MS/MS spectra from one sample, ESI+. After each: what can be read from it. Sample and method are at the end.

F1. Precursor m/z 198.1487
# above 50% of base peak
86.061 [C4H8NO+], 198.149 [precursor]
# 15-50%
140.047
# below 15%
81.070 [C6H9+], 93.070 [C7H9+], 95.050 [C6H7O+], 95.086 [C7H11+], 97.065 [C6H9O+], 98.060 [C5H8NO+], 99.044 [C5H7O2+ loss of C6H13N], 99.081 [C6H11O+ loss of C5H9NO], 100.076 [C5H10NO+ loss of C6H10O], 107.086 [C8H11+ loss of C3H9NO2], 121.101, 123.044, 123.080, 135.081, 135.117 [C10H15+ loss of CH5NO2], 155.070, 163.112 [C11H15O+ loss of H2O + NH3], 181.086, 181.122 [C11H17O2+ loss of NH3]
Result: Composition C11H20NO2+; not identified further. RT = 3.4 min

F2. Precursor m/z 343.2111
# above 50% of base peak
181.049 [C9H9O4+]
# 15-50%
99.044 [C5H7O2+], 125.096, 137.060 [C8H9O2+], 209.157
# below 15%
75.045, 81.070 [C6H9+], 83.086 [C6H11+], 93.070 [C7H9+], 95.086 [C7H11+], 97.102 [C7H13+], 107.086 [C8H11+], 109.065 [C7H9O+], 109.101 [C8H13+], 111.081 [C7H11O+], 123.081, 127.112 [C8H15O+], 155.106 [C9H15O2+], 163.075 [C10H11O2+], 182.053, 227.168, 291.200
Result: Composition C18H31O6+; not identified further. Another ion of the same compound would help confirm this. RT = 3.4 min

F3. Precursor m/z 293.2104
# above 50% of base peak
107.086 [C8H11+], 127.112 [C8H15O+], 209.117 [C12H17O3+ loss of C6H12]
# 15-50%
95.086 [C7H11+], 99.044 [C5H7O2+], 105.070 [C8H9+], 119.086 [C9H11+], 121.101, 123.081, 125.060 [C7H9O2+], 125.096, 133.101, 135.118, 149.096, 155.107 [C9H15O2+], 163.112 [C11H15O+], 175.151, 189.127 [C13H17O+], 193.159 [C13H21O+], 211.075, 211.169 [C13H23O2+ loss of C5H6O], 277.126
Result: Composition C18H29O3+; not identified further. RT = 3.4 min

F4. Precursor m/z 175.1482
# above 50% of base peak
119.086 [C9H11+ loss of C4H8], 133.101, 175.148 [precursor]
# 15-50%
105.070 [C8H9+ loss of C5H10]
# below 15%
79.055, 81.070 [C6H9+ loss of C7H10], 83.086, 91.055 [C7H7+ loss of C6H12], 93.070 [C7H9+ loss of C6H10], 95.086 [C7H11+ loss of C6H8], 106.042, 106.074, 107.086 [C8H11+ loss of C5H8], 117.039, 120.089, 121.065, 121.101, 131.086 [C10H11+ loss of C3H8], 134.104, 143.072, 147.117 [C11H15+ loss of C2H4], 149.060
Result: Composition C13H19+; not identified further. RT = 3.5 min.
Structure candidates for C13H20O [M+H-H2O]+, most likely first: 2,5,5-trimethyl-1,3,6,7-tetrahydronaphthalen-2-ol, CC1(O)CC=C2C(=CCCC2(C)C)C1, p=0.12; CC1=CC2=CC(O)CC(C)(C)C2CC1 (in silico), p=0.03; none of these, p=0.85

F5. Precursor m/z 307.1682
# above 50% of base peak
107.049 [C7H7O+], 131.049 [C9H7O+]
# 15-50%
133.065 [C9H9O+], 147.080 [C10H11O+], 159.080 [C11H11O+], 173.096 [C12H13O+], 187.112 [C13H15O+], 213.127 [C15H17O+ loss of C6H6O], 307.169 [precursor]
# below 15%
95.049, 99.044, 108.053, 121.065 [C8H9O+], 132.052, 134.068, 157.065, 161.096, 171.080, 174.099, 188.115, 189.127 [C13H17O+], 214.130
Result: Composition C21H23O2+; not identified further. RT = 3.3 min

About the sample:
Species named by the depositors: Bike
Mass spectrometer: Q Exactive
Preparation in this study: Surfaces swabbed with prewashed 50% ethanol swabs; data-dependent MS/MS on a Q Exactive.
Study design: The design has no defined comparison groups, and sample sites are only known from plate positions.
Extract: 50% ethanol swab
Setting: bike and helmet surfaces
Material: swab of bike, helmet or lock surface
Dataset: Wide MS Course Human Habitat Group 1
